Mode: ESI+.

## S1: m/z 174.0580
Abundant, 40-100%:
128.0528 [C6H10NS+],102.0372 [C4H8NS+],174.0583 [C7H12NO2S+ precursor]
Less abundant, 10-40%:
70.0652 [C4H8N+]
Low abundance, 0-10%:
58.9952 [C2H3S+],105.0005 [C3H5O2S+],86.9899 [C3H3OS+]
What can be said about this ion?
Ion formula C7H12NO2S+; adduct and structure open. Another ion of the same compound would help confirm this. It comes off at 14.5 min.

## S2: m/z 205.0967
Abundant, 40-100%:
146.0600 [C9H8NO+],188.0706 [C11H10NO2+]
Less abundant, 10-40%:
144.0808 [C10H10N+],159.0916 [C10H11N2+],139.0583
Low abundance, 0-10%:
118.0651 [C8H8N+],170.0600 [C11H8NO+],132.0807 [C9H10N+],127.0583,145.0688
What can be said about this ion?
Level 2: Tryptophan | C11H12N2O2 | [M+H]+ | NC(Cc1c[nH]c2ccccc12)C(=O)O Could also be O=C(O)CNCc1c[nH]c2ccccc12. Belongs to Organoheterocyclic compounds > Indoles and derivatives. It comes off at 14.5 min.

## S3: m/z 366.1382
Abundant, 40-100%:
144.0655 [C6H10NO3+],138.0549 [C7H8NO2+],126.0549 [C6H8NO2+],186.0760 [C8H12NO4+]
Less abundant, 10-40%:
60.0446 [C2H6NO+],168.0655 [C8H10NO3+],91.0389 [C3H7O3+],98.0600 [C5H8NO+],97.0284 [C5H5O2+],84.0443 [C4H6NO+],204.0866 [C8H14NO5+],96.0443 [C5H6NO+],85.0284 [C4H5O2+],127.0389 [C6H7O3+]
Annotation?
Ion formula C14H24NO10+; adduct and structure open. Likely class: Organooxygen compounds. It comes off at 14.5 min.

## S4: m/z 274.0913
Abundant, 40-100%:
121.0284 [C7H5O2+]
Less abundant, 10-40%:
197.0444 [C9H9O5+],167.0338 [C8H7O4+],151.0389 [C8H7O3+],60.0446 [C2H6NO+],150.0549 [C8H8NO2+],196.0604 [C9H10NO4+],179.0339 [C9H7O4+],274.0917 [C11H16NO7+ precursor],138.0549 [C7H8NO2+]
Low abundance, 0-10%:
178.0498 [C9H8NO3+],120.0444 [C7H6NO+],166.0499 [C8H8NO3+],103.0389 [C4H7O3+]
Which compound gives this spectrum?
Ion formula C11H16NO7+; adduct and structure open. Likely class: Organooxygen compounds. It comes off at 14.5 min.

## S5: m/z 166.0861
Abundant, 40-100%:
120.0808 [C8H10N+]
What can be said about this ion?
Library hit: Phenylalanine; C9H11NO2; [M+H]+; NC(Cc1ccccc1)C(=O)O. Compound class: Carboxylic acids and derivatives. It comes off at 14.5 min.

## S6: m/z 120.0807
Abundant, 40-100%:
120.0808 [C8H10N+ precursor]
Less abundant, 10-40%:
103.0542 [C8H7+]
Low abundance, 0-10%:
93.0699 [C7H9+],91.0543 [C7H7+],96.9951
What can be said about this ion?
Ion formula C8H10N+; adduct and structure open. Possibly formed in the source. It comes off at 14.5 min.

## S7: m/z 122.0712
Abundant, 40-100%:
122.0713 [C6H8N3+ precursor],81.0447 [C4H5N2+]
Less abundant, 10-40%:
104.0705
Low abundance, 0-10%:
80.0494 [C5H6N+],56.0498 [C3H6N+],54.0341 [C3H4N+]
What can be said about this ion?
Ion formula C6H8N3+; adduct and structure open. It comes off at 14.6 min.

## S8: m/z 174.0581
Abundant, 40-100%:
128.0528 [C6H10NS+],102.0372 [C4H8NS+],174.0584 [C7H12NO2S+ precursor]
Less abundant, 10-40%:
70.0652 [C4H8N+]
Low abundance, 0-10%:
58.9953 [C2H3S+],105.0005 [C3H5O2S+],86.9900 [C3H3OS+]
Identity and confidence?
Ion formula C7H12NO2S+; adduct and structure open. Another ion of the same compound would help confirm this. It comes off at 14.6 min.

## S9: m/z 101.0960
Abundant, 40-100%:
57.0702 [C4H9+]
Less abundant, 10-40%:
55.0545 [C4H7+]
Low abundance, 0-10%:
53.0025,59.0494 [C3H7O+]
Annotation?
C6H13O+; most likely C6H12O as [M+H]+. No structure assigned. Likely class: Organooxygen compounds. It comes off at 14.7 min.
Structure candidates, most likely first: n-Butyl vinyl ether, C=COCCCC as [M+H]+ (9%); 2-Butoxyethanol, CCCCOCCO as [M+H-H2O]+ (4%); 1-ethenoxy-2-methylpropane, C=COCC(C)C as [M+H]+ (4%); 3-methylpentanal, CCC(C)CC=O as [M+H]+ (3%); 3,3-Dimethylbutyraldehyde, CC(C)(C)CC=O as [M+H]+ (3%); none of these (77%)

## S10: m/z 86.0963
Abundant, 40-100%:
69.0699 [C5H9+],86.0964 [C5H12N+ precursor]
Less abundant, 10-40%:
57.0576
Low abundance, 0-10%:
58.0654 [C3H8N+],56.0498 [C3H6N+]
What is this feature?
Ion formula C5H12N+; adduct and structure open. Possibly formed in the source. It comes off at 14.7 min.

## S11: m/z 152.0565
Abundant, 40-100%:
152.0566 [C5H6N5O+ precursor]
Low abundance, 0-10%:
135.0300 [C5H3N4O+],110.0348 [C4H4N3O+],128.0454,109.0508 [C4H5N4+]
What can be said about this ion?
Ion formula C5H6N5O+; adduct and structure open. Likely class: Imidazopyrimidines. It comes off at 14.8 min.

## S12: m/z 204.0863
Abundant, 40-100%:
138.0549 [C7H8NO2+],126.0549 [C6H8NO2+]
Less abundant, 10-40%:
144.0654 [C6H10NO3+],84.0443 [C4H6NO+],98.0599 [C5H8NO+],96.0443 [C5H6NO+]
Low abundance, 0-10%:
168.0654 [C8H10NO3+],97.0283 [C5H5O2+],109.0283 [C6H5O2+],127.0389 [C6H7O3+]
Identity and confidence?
[M+H-H2O]+, C8H15NO6, CC(=O)NC1C(O)OC(CO)C(O)C1O, N-acetylglucosamine [level 2] Could also be N-Acetyl-D-Mannosamine (CC(O)=NC(C=O)C(O)C(O)C(O)CO). (Organic oxygen compounds > Organooxygen compounds). It comes off at 14.8 min.

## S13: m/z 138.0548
Abundant, 40-100%:
138.0549 [C7H8NO2+ precursor],96.0443 [C5H6NO+]
Less abundant, 10-40%:
69.0335 [C4H5O+]
Low abundance, 0-10%:
82.0651 [C5H8N+],97.0284 [C5H5O2+],110.0600 [C6H8NO+]
Best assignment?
Ion formula C7H8NO2+; adduct and structure open. Possibly formed in the source. It comes off at 14.8 min.

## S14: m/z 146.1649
Abundant, 40-100%:
72.0808 [C4H10N+ (*CCCCN)]
Less abundant, 10-40%:
112.1120,146.1651 [C7H20N3+ precursor],129.1385 [C7H17N2+]
Low abundance, 0-10%:
75.0917 [C3H11N2+],58.0654 [C3H8N+]
Which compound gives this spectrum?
[M+H]+ of spermidine (C7H19N3); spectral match. NCCCNCCCCN. Belongs to Organic nitrogen compounds > Organonitrogen compounds. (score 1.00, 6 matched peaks). It comes off at 14.8 min.

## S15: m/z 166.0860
Abundant, 40-100%:
120.0808 [C8H10N+]
Identity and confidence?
Level 2: Phenylalanine | C9H11NO2 | [M+H]+ | NC(Cc1ccccc1)C(=O)O. Class: Organic acids and derivatives > Carboxylic acids and derivatives. It comes off at 14.8 min.

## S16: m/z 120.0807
Abundant, 40-100%:
120.0808 [C8H10N+ precursor]
Less abundant, 10-40%:
103.0542 [C8H7+],96.9952
Low abundance, 0-10%:
93.0699 [C7H9+],91.0542 [C7H7+],78.9846,74.0601,78.9237
What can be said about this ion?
Ion formula C8H10N+; adduct and structure open. Possibly formed in the source. It comes off at 14.8 min.

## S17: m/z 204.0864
Abundant, 40-100%:
138.0550 [C7H8NO2+],126.0550 [C6H8NO2+]
Less abundant, 10-40%:
144.0655 [C6H10NO3+],84.0444 [C4H6NO+],96.0443 [C5H6NO+]
Low abundance, 0-10%:
98.0600 [C5H8NO+],168.0655 [C8H10NO3+],97.0284 [C5H5O2+],109.0284 [C6H5O2+],61.0286 [C2H5O2+]
Identity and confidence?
Neutral formula C8H15NO6 ([M+H-H2O]+); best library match N-acetylglucosamine, SMILES CC(=O)NC1C(O)OC(CO)C(O)C1O. The spectrum does not separate it from N-Acetyl-D-Mannosamine (CC(O)=NC(C=O)C(O)C(O)C(O)CO). Compound class: Organic oxygen compounds > Organooxygen compounds. It comes off at 14.9 min.

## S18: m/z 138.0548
Abundant, 40-100%:
138.0549 [C7H8NO2+ precursor],96.0443 [C5H6NO+]
Less abundant, 10-40%:
69.0336 [C4H5O+]
Low abundance, 0-10%:
82.0651 [C5H8N+],97.0284 [C5H5O2+],110.0600 [C6H8NO+],96.8962
Identity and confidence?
Ion formula C7H8NO2+; adduct and structure open. Possibly formed in the source. It comes off at 14.9 min.

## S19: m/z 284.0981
Abundant, 40-100%:
152.0567 [C5H6N5O+]
Low abundance, 0-10%:
150.0773 [C6H8N5+]
What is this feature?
C10H14N5O5+; most likely C10H13N5O5 as [M+H]+. No structure assigned. It comes off at 14.9 min.
Structure candidates for C10H13N5O5 [M+H]+, most likely first: Guanosine, Nc1nc2c(ncn2C2OC(CO)C(O)C2O)c(=O)[nH]1 (16%); Nc1c2ncn(C3OC(CO)C(O)C3O)c2nc[n+]1[O-] (4%); Crotonoside, Nc1nc(O)nc2c1ncn2C1OC(CO)C(O)C1O (4%); none of these (76%)

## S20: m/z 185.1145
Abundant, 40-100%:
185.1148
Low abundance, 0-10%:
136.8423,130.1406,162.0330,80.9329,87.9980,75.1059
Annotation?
Unassigned. It comes off at 14.9 min.

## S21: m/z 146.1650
Abundant, 40-100%:
72.0808 [C4H10N+ (*CCCCN)]
Less abundant, 10-40%:
112.1120,129.1386 [C7H17N2+],146.1651 [C7H20N3+ precursor]
Low abundance, 0-10%:
75.0917 [C3H11N2+],58.0654 [C3H8N+]
Best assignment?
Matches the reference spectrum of spermidine. Formula C7H19N3, ion [M+H]+, structure NCCCCNCCCN. (Organic nitrogen compounds / Organonitrogen compounds). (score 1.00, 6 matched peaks). It comes off at 15.1 min.

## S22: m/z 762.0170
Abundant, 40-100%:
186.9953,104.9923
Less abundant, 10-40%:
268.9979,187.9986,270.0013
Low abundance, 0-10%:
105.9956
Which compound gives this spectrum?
Not annotated. It comes off at 15.6 min.

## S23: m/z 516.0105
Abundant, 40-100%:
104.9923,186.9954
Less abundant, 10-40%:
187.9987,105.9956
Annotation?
No confident match or formula. It comes off at 15.6 min.

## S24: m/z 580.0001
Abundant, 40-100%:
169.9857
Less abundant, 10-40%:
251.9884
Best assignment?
Not annotated. It comes off at 15.6 min.

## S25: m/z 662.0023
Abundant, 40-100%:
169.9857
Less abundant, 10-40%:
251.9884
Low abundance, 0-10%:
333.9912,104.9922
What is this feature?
Unknown. It comes off at 15.7 min.

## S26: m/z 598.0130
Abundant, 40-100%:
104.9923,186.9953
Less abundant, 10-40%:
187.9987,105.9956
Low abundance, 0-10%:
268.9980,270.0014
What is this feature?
Unassigned. It comes off at 15.8 min.

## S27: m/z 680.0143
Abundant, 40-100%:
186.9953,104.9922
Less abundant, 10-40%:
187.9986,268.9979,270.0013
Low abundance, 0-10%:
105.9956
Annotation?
Not annotated. It comes off at 15.8 min.

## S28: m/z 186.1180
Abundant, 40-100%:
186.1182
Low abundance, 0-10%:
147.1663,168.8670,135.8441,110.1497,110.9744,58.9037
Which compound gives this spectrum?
No confident match or formula. It comes off at 15.9 min.

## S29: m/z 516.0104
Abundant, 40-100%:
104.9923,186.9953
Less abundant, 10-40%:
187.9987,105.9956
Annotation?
No annotation. It comes off at 15.9 min.

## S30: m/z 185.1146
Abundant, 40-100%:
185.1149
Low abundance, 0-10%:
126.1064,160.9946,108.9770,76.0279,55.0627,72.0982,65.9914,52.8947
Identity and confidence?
No annotation. It comes off at 15.9 min.

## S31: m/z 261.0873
Abundant, 40-100%:
261.0875 [C8H18N2NaO4S+ precursor]
Less abundant, 10-40%:
157.1335 [C8H17N2O+ (*CCN1CCN(CCO)CC1)]
Low abundance, 0-10%:
174.0195 [C4H9NNaO3S+],131.1179 [C6H15N2O+ (*N1CCN(CCO)CC1)],130.9774 [C2H4NaO3S+],84.0807 [C5H10N+],153.0998 [C6H14N2NaO+],100.0756 [C5H10NO+],259.0724
Which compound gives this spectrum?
4-(2-Hydroxyethyl)-1-piperazineethanesulfonic acid, O=S(=O)(O)CCN1CCN(CCO)CC1; C8H18N2O4S, [M+Na]+. No standard was run. Likely class: Diazinanes. It comes off at 16.1 min.
Structure candidates for C8H18N2O4S [M+Na]+, most likely first: 4-(2-Hydroxyethyl)-1-piperazineethanesulfonic acid, O=S(=O)(O)CCN1CCN(CCO)CC1 (96%); none of these (4%)

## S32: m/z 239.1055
Abundant, 40-100%:
239.1057 [C8H19N2O4S+ precursor]
Less abundant, 10-40%:
131.1179 [C6H15N2O+]
Low abundance, 0-10%:
88.0756 [C4H10NO+],152.0375 [C4H10NO3S+],112.0994,84.0807 [C5H10N+],221.0951 [C8H17N2O3S+],192.0563,70.0652 [C4H8N+],143.1178 [C7H15N2O+],128.0943,237.0904
What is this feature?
[M+H]+ of 4-(2-Hydroxyethyl)-1-piperazineethanesulfonic acid (C8H18N2O4S); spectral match. O=S(=O)([O-])CCN1CC[NH+](CCO)CC1. Compound class: Organoheterocyclic compounds > Diazinanes. It comes off at 16.2 min.

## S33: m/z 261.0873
Abundant, 40-100%:
261.0876 [C8H18N2NaO4S+ precursor]
Low abundance, 0-10%:
157.1337 [C8H17N2O+ (*CCN1CCN(CCO)CC1)],174.0195 [C4H9NNaO3S+],84.0806 [C5H10N+],143.1180 [C7H15N2O+ (*CN1CCN(CCO)CC1)],131.1176 [C6H15N2O+ (*N1CCN(CCO)CC1)]
What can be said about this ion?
4-(2-Hydroxyethyl)-1-piperazineethanesulfonic acid, O=S(=O)(O)CCN1CCN(CCO)CC1; C8H18N2O4S, [M+Na]+. No standard was run. Likely class: Diazinanes. It comes off at 16.4 min.
Structure candidates for C8H18N2O4S [M+Na]+, most likely first: 4-(2-Hydroxyethyl)-1-piperazineethanesulfonic acid, O=S(=O)(O)CCN1CCN(CCO)CC1 (96%); none of these (4%)

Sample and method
Source: Mus musculus
MS platform: Thermo Exactive Plus Orbitrap
Sample: treatment: cystine starvation; material: bone marrow-derived macrophages; time: 9 h; genotype: wild type; method: HILIC, positive mode; chromatography: HILIC; XBridge BEH Amide (150 x 2.1mm, 2.5um)
Dataset: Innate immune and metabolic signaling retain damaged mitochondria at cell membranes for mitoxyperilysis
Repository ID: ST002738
